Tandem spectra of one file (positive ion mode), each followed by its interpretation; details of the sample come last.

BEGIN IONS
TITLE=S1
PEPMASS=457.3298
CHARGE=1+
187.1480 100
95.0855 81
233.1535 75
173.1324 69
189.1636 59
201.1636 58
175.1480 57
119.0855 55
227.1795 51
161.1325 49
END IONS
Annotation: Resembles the [M+H]+ spectrum of Platanic acid (CC(=O)C1CCC2(C(=O)O)CCC3(C)C(CCC4C5(C)CCC(O)C(C)(C)C5CCC43C)C12, m/z 459.3469); the precursor differs by -H2. 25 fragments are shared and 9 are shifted. That gives C29H44O4 ([M+H]+). Likely change: two fewer hydrogens (one more ring or double bond). The formula is firmer than the structure. RT = 258 s.
Assigned peaks: 95.0855 C7H11+ | 119.0855 C9H11+ | 161.1325 C12H17+ | 173.1324 C13H17+ | 175.1480 C13H19+ | 187.1480 C14H19+ | 189.1636 C14H21+ | 201.1636 C15H21+ | 233.1535 C15H21O2+

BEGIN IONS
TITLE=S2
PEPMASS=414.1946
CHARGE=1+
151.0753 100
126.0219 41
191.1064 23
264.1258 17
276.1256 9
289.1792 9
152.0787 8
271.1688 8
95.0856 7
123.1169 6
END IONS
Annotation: Likely formula C20H31NO6S ([M+H]+, ion C20H32NO6S+). RT = 203 s.
Assigned peaks: 95.0856 C7H11+ | 123.1169 C9H15+ | 126.0219 C2H8NO3S+ | 151.0753 C9H11O2+ | 191.1064 C12H15O2+ | 264.1258 C11H22NO4S+ | 271.1688 C18H23O2+ | 276.1256 C12H22NO4S+ | 289.1792 C18H25O3+
Chance of each structure for C20H31NO6S [M+H]+: Cc1c(O)cc2c(c1C)OC(C)(CCCC(C)C(=O)NCCS(=O)(=O)O)CC2 (in silico) (0.21) | other (0.79)

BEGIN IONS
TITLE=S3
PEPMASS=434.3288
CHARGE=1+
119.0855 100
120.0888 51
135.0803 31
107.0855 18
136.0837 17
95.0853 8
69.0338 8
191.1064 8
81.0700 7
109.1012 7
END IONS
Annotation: Ion formula C26H44NO4+; adduct and structure open. RT = 289 s.
Assigned peaks: 69.0338 C4H5O+ | 81.0700 C6H9+ | 95.0853 C7H11+ | 107.0855 C8H11+ | 109.1012 C8H13+ | 119.0855 C9H11+ | 135.0803 C9H11O+ | 191.1064 C12H15O2+

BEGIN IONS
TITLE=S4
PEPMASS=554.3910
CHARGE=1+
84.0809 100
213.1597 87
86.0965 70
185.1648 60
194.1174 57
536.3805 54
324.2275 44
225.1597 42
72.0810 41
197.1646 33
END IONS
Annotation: Likely formula C28H51N5O6 ([M+H]+, ion C28H52N5O6+). RT = 262 s.
Assigned peaks: 72.0810 C4H10N+ | 84.0809 C5H10N+ | 86.0965 C5H12N+ | 185.1648 C10H21N2O+ | 194.1174 C11H16NO2+ | 197.1646 C11H21N2O+ | 213.1597 C11H21N2O2+ | 225.1597 C12H21N2O2+ | 324.2275 C17H30N3O3+ | 536.3805 C28H50N5O5+ (loss of H2O)

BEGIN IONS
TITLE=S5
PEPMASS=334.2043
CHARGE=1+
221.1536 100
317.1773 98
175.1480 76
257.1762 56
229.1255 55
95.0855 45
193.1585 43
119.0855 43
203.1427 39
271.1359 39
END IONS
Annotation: Ion formula C16H32NO4S+; adduct and structure open. RT = 203 s.
Assigned peaks: 95.0855 C7H11+ | 119.0855 C9H11+ | 175.1480 C13H19+ | 193.1585 C13H21O+ | 203.1427 C14H19O+ | 221.1536 C14H21O2+ | 229.1255 C12H21O2S+ | 257.1762 C14H25O4+ (loss of C2H7NS) | 271.1359 C14H23O3S+ (loss of C2H9NO) | 317.1773 C16H29O4S+ (loss of NH3)

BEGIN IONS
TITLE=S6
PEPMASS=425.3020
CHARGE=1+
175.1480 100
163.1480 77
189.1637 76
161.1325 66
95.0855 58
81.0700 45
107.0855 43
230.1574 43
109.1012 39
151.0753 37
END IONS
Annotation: Level 3: related to the [M+H]+ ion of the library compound, CC(=CCCC(C)C1CCC2(C)C3=CCC4C(C)(C)C(=O)CCC4(C)C3CCC12C)C(=O)O, with -C2H6 (-30.0470 Da). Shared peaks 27, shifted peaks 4. So [M+H]+ of C28H40O3. The link is tentative. RT = 282 s.
Assigned peaks: 81.0700 C6H9+ | 95.0855 C7H11+ | 107.0855 C8H11+ | 109.1012 C8H13+ | 161.1325 C12H17+ | 163.1480 C12H19+ | 175.1480 C13H19+ | 189.1637 C14H21+

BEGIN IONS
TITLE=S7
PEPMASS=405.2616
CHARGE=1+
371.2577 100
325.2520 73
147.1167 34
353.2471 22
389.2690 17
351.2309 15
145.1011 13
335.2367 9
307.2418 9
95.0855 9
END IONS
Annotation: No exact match. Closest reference: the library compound, CC(CCC(=O)OCC#CCO)C1CCC2C3C(O)CC4CC(O)CCC4(C)C3CC(=O)C12C ([M+H]+ 475.3054), shifted by -70.0419 (-C4H6O). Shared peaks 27, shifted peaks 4. Likely C24H36O5, observed as [M+H]+. The formula is firmer than the structure. RT = 286 s.
Assigned peaks: 95.0855 C7H11+ | 145.1011 C11H13+ | 147.1167 C11H15+ | 307.2418 C23H31+ (loss of CH6O5) | 325.2520 C23H33O+ (loss of CH4O4) | 351.2309 C24H31O2+ (loss of 3 H2O)

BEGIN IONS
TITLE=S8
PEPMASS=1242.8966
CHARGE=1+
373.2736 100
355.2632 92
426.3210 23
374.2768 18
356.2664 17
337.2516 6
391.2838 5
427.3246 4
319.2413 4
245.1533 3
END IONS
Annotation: Unassigned. RT = 257 s

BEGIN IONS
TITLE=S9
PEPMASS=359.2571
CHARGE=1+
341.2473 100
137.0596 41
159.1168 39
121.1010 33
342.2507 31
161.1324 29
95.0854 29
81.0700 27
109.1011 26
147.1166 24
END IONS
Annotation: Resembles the [M+H-H2O]+ spectrum of Deoxycholic acid (CC(CCC(=O)O)C1CCC2C3CCC4CC(O)CCC4(C)C3CC(O)C12C, m/z 375.2894); the precursor differs by -CH4. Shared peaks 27, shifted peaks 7. Ion formula C23H35O3+. The scaffold is a hypothesis. RT = 214 s.
Assigned peaks: 81.0700 C6H9+ | 95.0854 C7H11+ | 109.1011 C8H13+ | 147.1166 C11H15+ | 159.1168 C12H15+ | 161.1324 C12H17+ | 341.2473 C23H33O2+ (loss of H2O)

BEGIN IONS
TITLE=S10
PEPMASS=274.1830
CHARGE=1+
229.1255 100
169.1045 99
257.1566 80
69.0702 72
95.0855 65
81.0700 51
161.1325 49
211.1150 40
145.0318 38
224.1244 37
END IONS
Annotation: Ion formula C14H28NO2S+; adduct and structure open. RT = 231 s.
Assigned peaks: 69.0702 C5H9+ | 81.0700 C6H9+ | 95.0855 C7H11+ | 145.0318 C6H9O2S+ | 161.1325 C12H17+ | 169.1045 C10H17S+ | 211.1150 C12H19OS+ (loss of C2H9NO) | 229.1255 C12H21O2S+ (loss of C2H7N) | 257.1566 C14H25O2S+ (loss of NH3)

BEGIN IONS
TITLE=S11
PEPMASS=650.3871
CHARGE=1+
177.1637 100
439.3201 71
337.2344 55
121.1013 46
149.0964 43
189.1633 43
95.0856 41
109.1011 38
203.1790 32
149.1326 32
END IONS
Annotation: Likely formula C35H52O10 ([M+NH4]+, ion C35H56NO10+). RT = 281 s.
Assigned peaks: 95.0856 C7H11+ | 109.1011 C8H13+ | 149.0964 C10H13O+ | 149.1326 C11H17+ | 177.1637 C13H21+ | 189.1633 C14H21+ | 203.1790 C15H23+ | 439.3201 C29H43O3+

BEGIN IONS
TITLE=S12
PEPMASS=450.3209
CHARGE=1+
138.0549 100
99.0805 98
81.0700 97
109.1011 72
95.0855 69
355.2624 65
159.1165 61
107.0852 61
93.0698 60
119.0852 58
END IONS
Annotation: Ion formula C26H44NO5+; adduct and structure open. RT = 226 s.
Assigned peaks: 81.0700 C6H9+ | 93.0698 C7H9+ | 95.0855 C7H11+ | 99.0805 C6H11O+ | 107.0852 C8H11+ | 109.1011 C8H13+ | 119.0852 C9H11+ | 159.1165 C12H15+ | 355.2624 C24H35O2+ (loss of C2H9NO3)

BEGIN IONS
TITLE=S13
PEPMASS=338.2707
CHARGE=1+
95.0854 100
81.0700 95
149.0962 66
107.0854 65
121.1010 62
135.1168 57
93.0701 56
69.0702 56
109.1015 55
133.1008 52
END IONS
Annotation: Level 4: C20H36NO3+. RT = 288 s.
Assigned peaks: 69.0702 C5H9+ | 81.0700 C6H9+ | 93.0701 C7H9+ | 95.0854 C7H11+ | 107.0854 C8H11+ | 109.1015 C8H13+ | 135.1168 C10H15+ | 149.0962 C10H13O+

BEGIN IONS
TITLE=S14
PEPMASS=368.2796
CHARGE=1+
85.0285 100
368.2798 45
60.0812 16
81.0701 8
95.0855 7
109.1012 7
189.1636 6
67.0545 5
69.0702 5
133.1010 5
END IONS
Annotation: Ion formula C21H38NO4+; adduct and structure open. RT = 279 s.
Assigned peaks: 60.0812 C3H10N+ | 67.0545 C5H7+ | 69.0702 C5H9+ | 81.0701 C6H9+ | 85.0285 C4H5O2+ | 95.0855 C7H11+ | 109.1012 C8H13+ | 189.1636 C14H21+ | 368.2798 C21H38NO4+ (precursor)

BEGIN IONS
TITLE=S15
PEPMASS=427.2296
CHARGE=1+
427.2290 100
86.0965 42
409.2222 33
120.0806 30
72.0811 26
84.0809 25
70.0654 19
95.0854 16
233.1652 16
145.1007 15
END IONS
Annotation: Formula C24H28F2N4O ([M+H]+), rings plus double bonds: 12. No structure assigned. RT = 181 s.
Assigned peaks: 70.0654 C4H8N+ | 72.0811 C4H10N+ | 84.0809 C5H10N+ | 86.0965 C5H12N+ | 95.0854 C7H11+ | 120.0806 C8H10N+ | 145.1007 C11H13+ | 233.1652 C14H21N2O+ | 409.2222 C24H27F2N4+ (loss of H2O) | 427.2290 C24H29F2N4O+ (precursor)

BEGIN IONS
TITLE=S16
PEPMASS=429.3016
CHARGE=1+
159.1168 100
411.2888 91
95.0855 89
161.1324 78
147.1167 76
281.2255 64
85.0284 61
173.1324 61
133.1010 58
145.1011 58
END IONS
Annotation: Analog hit: Hecogenin | CC1CCC2(OC1)OC1CC3C4CCC5CC(O)CCC5(C)C4CC(=O)C3(C)C1C2C | [M+H]+ | delta -2.0157 | -H2. (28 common, 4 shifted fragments) That gives C27H40O4 ([M+H]+). The scaffold is a hypothesis. RT = 254 s.
Assigned peaks: 95.0855 C7H11+ | 145.1011 C11H13+ | 147.1167 C11H15+ | 159.1168 C12H15+ | 161.1324 C12H17+ | 173.1324 C13H17+ | 281.2255 C21H29+ | 411.2888 C27H39O3+ (loss of H2O)

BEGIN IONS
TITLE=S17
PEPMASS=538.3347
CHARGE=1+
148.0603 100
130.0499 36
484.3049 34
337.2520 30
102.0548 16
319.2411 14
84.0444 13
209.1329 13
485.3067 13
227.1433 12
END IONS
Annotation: Glu-CA, CC(CCC(=O)NC(CCC(=O)O)C(=O)O)C1CCC2C3C(O)CC4CC(O)CCC4(C)C3CC(O)C12C or a close isomer (C29H47NO8, [M+H]+). RT = 229 s.
Assigned peaks: 84.0444 C4H6NO+ | 102.0548 C4H8NO2+ | 130.0499 C5H8NO3+ | 148.0603 C5H10NO4+ | 209.1329 C16H17+ | 227.1433 C16H19O+ | 484.3049 C29H42NO5+ (loss of 3 H2O)
Chance of each structure for C29H47NO8 [M+H]+: Glu-CA, CC(CCC(=O)NC(CCC(=O)O)C(=O)O)C1CCC2C3C(O)CC4CC(O)CCC4(C)C3CC(O)C12C (0.37) | other (0.63)

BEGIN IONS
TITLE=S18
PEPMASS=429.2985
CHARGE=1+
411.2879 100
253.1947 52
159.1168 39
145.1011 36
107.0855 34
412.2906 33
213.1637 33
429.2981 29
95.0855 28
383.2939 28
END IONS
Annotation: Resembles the [M+H-2H2O]+ spectrum of Anhydroscymnol (CC(CCC1OCC1CO)C1CCC2C3C(O)CC4CC(O)CCC4(C)C3CC(O)C12C, m/z 415.3207); the precursor differs by +O -H2. (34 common, 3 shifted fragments) Ion formula C27H41O4+. Probably CH2 oxidized to a carbonyl; the site is not known. Treat the relationship as a lead only. RT = 276 s.
Assigned peaks: 107.0855 C8H11+ | 145.1011 C11H13+ | 159.1168 C12H15+ | 213.1637 C16H21+ | 253.1947 C19H25+ | 411.2879 C27H39O3+ (loss of H2O) | 429.2981 C27H41O4+ (precursor)

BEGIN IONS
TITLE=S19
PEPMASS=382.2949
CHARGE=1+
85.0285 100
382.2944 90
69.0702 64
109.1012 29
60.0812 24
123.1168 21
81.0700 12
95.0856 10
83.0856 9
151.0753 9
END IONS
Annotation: Ion formula C22H40NO4+; adduct and structure open. RT = 282 s.
Assigned peaks: 60.0812 C3H10N+ | 69.0702 C5H9+ | 81.0700 C6H9+ | 83.0856 C6H11+ | 85.0285 C4H5O2+ | 95.0856 C7H11+ | 109.1012 C8H13+ | 123.1168 C9H15+ | 151.0753 C9H11O2+ | 382.2944 C22H40NO4+ (precursor)

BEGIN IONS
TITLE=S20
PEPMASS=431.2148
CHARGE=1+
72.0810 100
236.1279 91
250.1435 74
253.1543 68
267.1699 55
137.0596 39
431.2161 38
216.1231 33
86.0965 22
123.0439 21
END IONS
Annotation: Likely formula C23H30N2O6 ([M+H]+, ion C23H31N2O6+). RT = 154 s.
Assigned peaks: 72.0810 C4H10N+ | 86.0965 C5H12N+ | 123.0439 C7H7O2+ | 137.0596 C8H9O2+ | 216.1231 C10H18NO4+ | 236.1279 C13H18NO3+ | 250.1435 C14H20NO3+ | 253.1543 C13H21N2O3+ | 267.1699 C14H23N2O3+ | 431.2161 C23H31N2O6+ (precursor)
Chance of each structure for C23H30N2O6 [M+H]+: COc1cc(CCC(=O)NCCCCNC(=O)CCc2ccc(O)c(O)c2)ccc1O (in silico) (0.20) | COc1ccc(CCC(=O)NCCCCNC(=O)CCc2ccc(O)c(O)c2)cc1O (in silico) (0.03) | other (0.77)

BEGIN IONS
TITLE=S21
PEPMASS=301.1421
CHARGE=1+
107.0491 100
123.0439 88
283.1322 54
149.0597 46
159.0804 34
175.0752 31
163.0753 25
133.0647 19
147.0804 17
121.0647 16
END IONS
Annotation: Ion formula C18H21O4+; adduct and structure open. RT = 156 s.
Assigned peaks: 107.0491 C7H7O+ | 121.0647 C8H9O+ | 123.0439 C7H7O2+ | 133.0647 C9H9O+ | 147.0804 C10H11O+ | 149.0597 C9H9O2+ | 159.0804 C11H11O+ | 163.0753 C10H11O2+ | 175.0752 C11H11O2+ | 283.1322 C18H19O3+ (loss of H2O)

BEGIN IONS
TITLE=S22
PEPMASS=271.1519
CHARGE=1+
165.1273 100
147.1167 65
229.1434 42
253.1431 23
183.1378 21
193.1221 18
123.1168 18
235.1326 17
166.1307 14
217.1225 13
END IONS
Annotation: Likely formula C14H22O5 ([M+H]+, ion C14H23O5+). RT = 190 s.
Assigned peaks: 123.1168 C9H15+ | 147.1167 C11H15+ | 165.1273 C11H17O+ | 183.1378 C11H19O2+ (loss of C3H4O3) | 193.1221 C12H17O2+ (loss of C2H6O3) | 217.1225 C14H17O2+ (loss of 3 H2O) | 229.1434 C12H21O4+ (loss of C2H2O) | 235.1326 C14H19O3+ (loss of 2 H2O) | 253.1431 C14H21O4+ (loss of H2O)

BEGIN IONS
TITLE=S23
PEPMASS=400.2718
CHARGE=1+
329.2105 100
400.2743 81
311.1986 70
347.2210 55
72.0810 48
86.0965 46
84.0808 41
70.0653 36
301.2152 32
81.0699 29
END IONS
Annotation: Ion formula C21H38NO6+; adduct and structure open. RT = 176 s.
Assigned peaks: 81.0699 C6H9+ | 301.2152 C20H29O2+ (loss of CH9NO4) | 311.1986 C21H27O2+ (loss of H11NO4) | 329.2105 C21H29O3+ (loss of H9NO3) | 347.2210 C21H31O4+ (loss of 2 H2O + NH3)

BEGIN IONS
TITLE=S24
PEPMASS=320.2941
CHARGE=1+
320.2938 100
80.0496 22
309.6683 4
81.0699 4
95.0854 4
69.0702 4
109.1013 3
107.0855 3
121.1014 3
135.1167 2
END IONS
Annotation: Ion formula C21H38NO+; adduct and structure open. RT = 271 s.
Assigned peaks: 69.0702 C5H9+ | 80.0496 C5H6N+ | 81.0699 C6H9+ | 95.0854 C7H11+ | 107.0855 C8H11+ | 109.1013 C8H13+ | 135.1167 C10H15+ | 320.2938 C21H38NO+ (precursor)

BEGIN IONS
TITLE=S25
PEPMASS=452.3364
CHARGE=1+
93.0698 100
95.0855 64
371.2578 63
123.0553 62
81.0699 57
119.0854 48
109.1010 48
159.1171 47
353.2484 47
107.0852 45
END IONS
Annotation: Ion formula C26H46NO5+; adduct and structure open. RT = 251 s.
Assigned peaks: 81.0699 C6H9+ | 93.0698 C7H9+ | 95.0855 C7H11+ | 107.0852 C8H11+ | 109.1010 C8H13+ | 119.0854 C9H11+ | 159.1171 C12H15+ | 353.2484 C24H33O2+ (loss of C2H13NO3) | 371.2578 C24H35O3+ (loss of C2H11NO2)

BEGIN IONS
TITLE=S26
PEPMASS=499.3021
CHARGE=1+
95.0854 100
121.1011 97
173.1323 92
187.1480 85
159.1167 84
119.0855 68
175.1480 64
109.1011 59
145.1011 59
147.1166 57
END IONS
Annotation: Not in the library, but it fragments like ilexgeninA (CC1CCC2(C(=O)O)CCC3(C)C(=CCC4C5(C)CCC(O)C(C)(C(=O)O)C5CCC43C)C2C1(C)O) offset by -4.0313 = -H4. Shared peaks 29, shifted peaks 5. Formula C30H42O6, [M+H]+. The formula is firmer than the structure. RT = 261 s.
Assigned peaks: 95.0854 C7H11+ | 109.1011 C8H13+ | 119.0855 C9H11+ | 145.1011 C11H13+ | 147.1166 C11H15+ | 159.1167 C12H15+ | 173.1323 C13H17+ | 175.1480 C13H19+ | 187.1480 C14H19+

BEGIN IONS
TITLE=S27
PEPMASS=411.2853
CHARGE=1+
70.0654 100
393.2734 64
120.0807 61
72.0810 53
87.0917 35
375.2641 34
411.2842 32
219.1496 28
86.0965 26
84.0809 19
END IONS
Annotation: Likely formula C22H38N2O5 ([M+H]+, ion C22H39N2O5+). RT = 168 s.
Assigned peaks: 70.0654 C4H8N+ | 72.0810 C4H10N+ | 84.0809 C5H10N+ | 86.0965 C5H12N+ | 87.0917 C4H11N2+ | 120.0807 C8H10N+ | 219.1496 C13H19N2O+ | 375.2641 C22H35N2O3+ (loss of 2 H2O) | 393.2734 C22H37N2O4+ (loss of H2O) | 411.2842 C22H39N2O5+ (precursor)

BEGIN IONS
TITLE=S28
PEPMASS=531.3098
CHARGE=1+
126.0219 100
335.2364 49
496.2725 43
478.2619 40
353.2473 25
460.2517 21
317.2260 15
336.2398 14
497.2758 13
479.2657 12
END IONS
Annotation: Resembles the [M+NH4]+ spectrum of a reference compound (CC(CCC(=O)O)C1CCC2C3C(O)CC4CC(NCCS(=O)(=O)O)CCC4(C)C3CC(O)C12C, m/z 533.3255); the precursor differs by -H2. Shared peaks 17, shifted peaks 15. That gives C26H43NO7S ([M+NH4]+). The link is tentative. RT = 196 s.
Assigned peaks: 126.0219 C2H8NO3S+ | 460.2517 C26H38NO4S+ (loss of H9NO3) | 478.2619 C26H40NO5S+ (loss of 2 H2O + NH3) | 496.2725 C26H42NO6S+ (loss of H2O + NH3)

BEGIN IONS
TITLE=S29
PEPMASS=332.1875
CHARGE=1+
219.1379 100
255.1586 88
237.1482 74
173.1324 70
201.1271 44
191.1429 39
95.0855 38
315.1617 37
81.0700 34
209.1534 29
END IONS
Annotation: Ion formula C16H30NO4S+; adduct and structure open. RT = 193 s.
Assigned peaks: 81.0700 C6H9+ | 95.0855 C7H11+ | 173.1324 C13H17+ | 191.1429 C13H19O+ | 201.1271 C14H17O+ | 209.1534 C13H21O2+ | 219.1379 C14H19O2+ | 237.1482 C14H21O3+ (loss of C2H9NOS) | 255.1586 C14H23O4+ (loss of C2H7NS) | 315.1617 C16H27O4S+ (loss of NH3)

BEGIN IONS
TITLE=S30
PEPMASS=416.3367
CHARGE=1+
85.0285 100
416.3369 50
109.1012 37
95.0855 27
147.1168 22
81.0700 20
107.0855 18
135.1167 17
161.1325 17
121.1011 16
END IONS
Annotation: [M+H]+ of CAR 16:0;O, C23H45NO5 (rule-based lipid annotation). RT = 275 s.
Assigned peaks: 81.0700 C6H9+ | 85.0285 C4H5O2+ | 95.0855 C7H11+ | 107.0855 C8H11+ | 109.1012 C8H13+ | 135.1167 C10H15+ | 147.1168 C11H15+ | 161.1325 C12H17+ | 416.3369 C23H46NO5+ (precursor)

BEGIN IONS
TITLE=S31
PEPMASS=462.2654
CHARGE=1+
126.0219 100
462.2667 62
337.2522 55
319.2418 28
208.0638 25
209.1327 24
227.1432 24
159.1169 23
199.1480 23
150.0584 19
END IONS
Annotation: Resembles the [M+H-2H2O]+ spectrum of Taurocholic acid (CC(CCC(=O)NCCS(=O)(=O)O)C1CCC2C3C(O)CC4CC(O)CCC4(C)C3CC(O)C12C, m/z 480.2778); the precursor differs by -H2O. 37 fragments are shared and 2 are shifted. That gives C26H40NO4S+. The formula is firmer than the structure. RT = 187 s.
Assigned peaks: 126.0219 C2H8NO3S+ | 159.1169 C12H15+ | 199.1480 C15H19+ | 208.0638 C7H14NO4S+ | 209.1327 C16H17+ | 319.2418 C24H31+ | 337.2522 C24H33O+ | 462.2667 C26H40NO4S+ (precursor)

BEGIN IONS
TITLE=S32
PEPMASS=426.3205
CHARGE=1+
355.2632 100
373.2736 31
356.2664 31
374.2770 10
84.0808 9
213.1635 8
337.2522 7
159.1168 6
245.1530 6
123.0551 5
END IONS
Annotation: Ion formula C24H44NO5+; adduct and structure open. Class: Steroids and steroid derivatives. RT = 221 s.
Assigned peaks: 159.1168 C12H15+ | 213.1635 C16H21+ | 337.2522 C24H33O+ (loss of H11NO4) | 355.2632 C24H35O2+ (loss of H9NO3) | 373.2736 C24H37O3+ (loss of 2 H2O + NH3)

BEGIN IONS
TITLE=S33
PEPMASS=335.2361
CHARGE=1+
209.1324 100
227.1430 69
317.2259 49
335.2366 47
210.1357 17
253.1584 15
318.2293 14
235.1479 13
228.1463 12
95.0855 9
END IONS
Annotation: Tentative composition C24H31O+. Possibly formed in the source. RT = 240 s.
Assigned peaks: 95.0855 C7H11+ | 209.1324 C16H17+ | 227.1430 C16H19O+ | 235.1479 C18H19+ | 253.1584 C18H21O+ (loss of C6H10) | 317.2259 C24H29+ (loss of H2O) | 335.2366 C24H31O+ (precursor)

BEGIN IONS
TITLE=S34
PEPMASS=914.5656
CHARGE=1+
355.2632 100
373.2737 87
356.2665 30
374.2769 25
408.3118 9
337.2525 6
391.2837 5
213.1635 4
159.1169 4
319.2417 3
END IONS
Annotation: Unknown. RT = 225 s

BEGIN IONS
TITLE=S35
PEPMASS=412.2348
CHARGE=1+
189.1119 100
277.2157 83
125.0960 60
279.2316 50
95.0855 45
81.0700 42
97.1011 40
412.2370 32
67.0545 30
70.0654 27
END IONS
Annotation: Ion formula C18H38NO7S+; adduct and structure open. RT = 193 s.
Assigned peaks: 67.0545 C5H7+ | 81.0700 C6H9+ | 95.0855 C7H11+ | 97.1011 C7H13+ | 125.0960 C8H13O+ | 189.1119 C9H17O4+ | 412.2370 C18H38NO7S+ (precursor)

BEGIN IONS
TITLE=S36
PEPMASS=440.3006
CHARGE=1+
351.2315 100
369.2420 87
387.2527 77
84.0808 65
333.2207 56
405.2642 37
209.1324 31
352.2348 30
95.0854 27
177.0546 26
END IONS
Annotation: Ion formula C24H42NO6+; adduct and structure open. RT = 206 s.
Assigned peaks: 95.0854 C7H11+ | 177.0546 C10H9O3+ | 209.1324 C16H17+ | 351.2315 C24H31O2+ (loss of H11NO4) | 369.2420 C24H33O3+ (loss of H9NO3) | 387.2527 C24H35O4+ (loss of 2 H2O + NH3) | 405.2642 C24H37O5+ (loss of H2O + NH3)

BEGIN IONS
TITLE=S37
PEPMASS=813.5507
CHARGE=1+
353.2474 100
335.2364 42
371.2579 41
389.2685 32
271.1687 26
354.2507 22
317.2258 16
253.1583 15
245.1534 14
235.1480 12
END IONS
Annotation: Ion formula C48H77O10+; adduct and structure open. RT = 240 s.
Assigned peaks: 235.1480 C18H19+ | 245.1534 C16H21O2+ | 253.1583 C18H21O+ | 271.1687 C18H23O2+ | 317.2258 C24H29+ | 335.2364 C24H31O+ | 353.2474 C24H33O2+ | 371.2579 C24H35O3+ | 389.2685 C24H37O4+

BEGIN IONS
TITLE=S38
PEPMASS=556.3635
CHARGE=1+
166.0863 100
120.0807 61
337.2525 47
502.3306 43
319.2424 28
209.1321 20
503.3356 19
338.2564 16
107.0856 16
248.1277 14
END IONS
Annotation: Putatively Phe-CA (C33H49NO6, [M+H]+): CC(CCC(=O)NC(Cc1ccccc1)C(=O)O)C1CCC2C3C(O)CC4CC(O)CCC4(C)C3CC(O)C12C No standard was run, so an isomer is possible. RT = 279 s.
Assigned peaks: 107.0856 C8H11+ | 120.0807 C8H10N+ phenylalanine immonium | 166.0863 C9H12NO2+ (*NC(Cc1ccccc1)C(=O)O) | 209.1321 C16H17+ | 248.1277 C14H18NO3+ (*C(C)CCC(=O)NC(Cc1ccccc1)C(=O)O) | 319.2424 C24H31+ | 337.2525 C24H33O+ | 502.3306 C33H44NO3+ (loss of 3 H2O)

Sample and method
Sample origin: Mus musculus
Acquired on: Q Exactive
Preparation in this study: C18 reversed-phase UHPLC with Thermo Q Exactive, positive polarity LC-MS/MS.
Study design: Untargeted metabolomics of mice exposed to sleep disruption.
Strain: C57BL/6N
Method: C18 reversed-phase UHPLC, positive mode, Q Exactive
Treatment: sleep disruption (group not specified)
Dataset: ONR MouseStudy
